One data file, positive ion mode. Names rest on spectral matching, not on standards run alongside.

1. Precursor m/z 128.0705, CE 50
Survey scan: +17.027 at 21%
47.020: 11 | 55.054: 25 (C4H7+ (loss of C2H3NO2)) | 70.065: 17 (C4H8N+ (loss of C2H2O2)) | 82.065: 100 (C5H8N+ (loss of CH2O2)) | 86.060: 12 (C4H8NO+ (loss of C2H2O)) |
100.076: 31 (C5H10NO+ (loss of CO)) | 128.071: 49 (C6H10NO2+ (precursor))
Call: Ion formula C6H10NO2+; adduct and structure open. Eluted at 846 s.

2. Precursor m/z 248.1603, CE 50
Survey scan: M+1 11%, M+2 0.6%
56.049: 15 (C3H6N+) | 65.997: 6 (C3NO+) | 74.060: 31 (C3H8NO+) | 84.081: 100 (C5H10N+) | 85.084: 33 |
86.088: 9 | 110.072: 6 (C5H8N3+) | 129.102: 14 (C6H13N2O+) | 130.087: 14 (C6H12NO2+) | 131.089: 6 |
132.091: 11 | 149.117: 9 (C7H17O3+ (loss of C3H5N3O))
Call: Likely formula C10H21N3O4 ([M+H]+, ion C10H22N3O4+). Class: Carboxylic acids and derivatives. Eluted at 846 s.
Ranked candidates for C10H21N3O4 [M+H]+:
Thr-Lys, CC(O)C(N)C(=O)NC(CCCCN)C(=O)O 0.13
something else 0.87

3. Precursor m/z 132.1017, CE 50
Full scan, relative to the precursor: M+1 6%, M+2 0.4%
41.038: 4 (C3H5+ (loss of C3H9NO2)) | 43.054: 3 (C3H7+ (loss of C3H7NO2)) | 44.049: 14 (C2H6N+ (loss of C4H8O2)) | 56.049: 6 | 57.033: 19 |
58.029: 6 | 58.065: 2 | 68.049: 2 | 69.070: 5 (C5H9+ (loss of CH5NO2)) | 86.060: 7 |
86.096: 100 (C5H12N+ (loss of CH2O2)) | 132.102: 2 (C6H14NO2+ (precursor))
Call: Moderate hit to Leucine, O=C(O)C(N)CC(C)C; C6H13NO2 as [M+H]+. The formula is firmer than the structure. The isomer Norleucine (CCCCC(N)C(=O)O) fits about as well. Belongs to Carboxylic acids and derivatives. Eluted at 846 s.

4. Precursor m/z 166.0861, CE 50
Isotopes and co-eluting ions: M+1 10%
93.070: 3 (C7H9+ (loss of C2H3NO2)) | 103.054: 16 (C8H7+ (loss of CH5NO2)) | 107.049: 3 (C7H7O+ (loss of C2H5NO)) | 120.081: 100 (C8H10N+ (loss of CH2O2)) | 131.049: 2 (C9H7O+ (loss of H2O + NH3))
Call: Putatively Phenylalanine (C9H11NO2, [M+H]+): NC(Cc1ccccc1)C(=O)O. Compound class: Organic acids and derivatives / Carboxylic acids and derivatives. Eluted at 846 s.

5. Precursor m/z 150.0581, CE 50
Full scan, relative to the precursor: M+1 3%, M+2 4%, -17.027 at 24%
56.049: 100 (C3H6N+ (loss of C2H6O2S)) | 61.010: 59 (C2H5S+ (loss of C3H7NO2)) | 74.023: 8 (C2H4NO2+ (loss of C3H8S)) | 87.026: 7 (C4H7S+ (loss of CH5NO2)) | 104.053: 31 (C4H10NS+ (loss of CH2O2)) |
133.031: 22 (C5H9O2S+ (loss of NH3))
Call: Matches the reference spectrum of Methionine. Formula C5H11NO2S, ion [M+H]+, structure CSCCC(N)C(=O)O. Belongs to Organic acids and derivatives > Carboxylic acids and derivatives. Eluted at 846 s.

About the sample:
Source: Escherichia coli
MS platform: Thermo Orbitrap Exploris 240
Sample metadata: time: 2 h; strain: clinical isolate; treatment: untreated growth control; material: culture supernatant; timepoint: 2h; sample source: E coli bacteria medium supernatant
Study: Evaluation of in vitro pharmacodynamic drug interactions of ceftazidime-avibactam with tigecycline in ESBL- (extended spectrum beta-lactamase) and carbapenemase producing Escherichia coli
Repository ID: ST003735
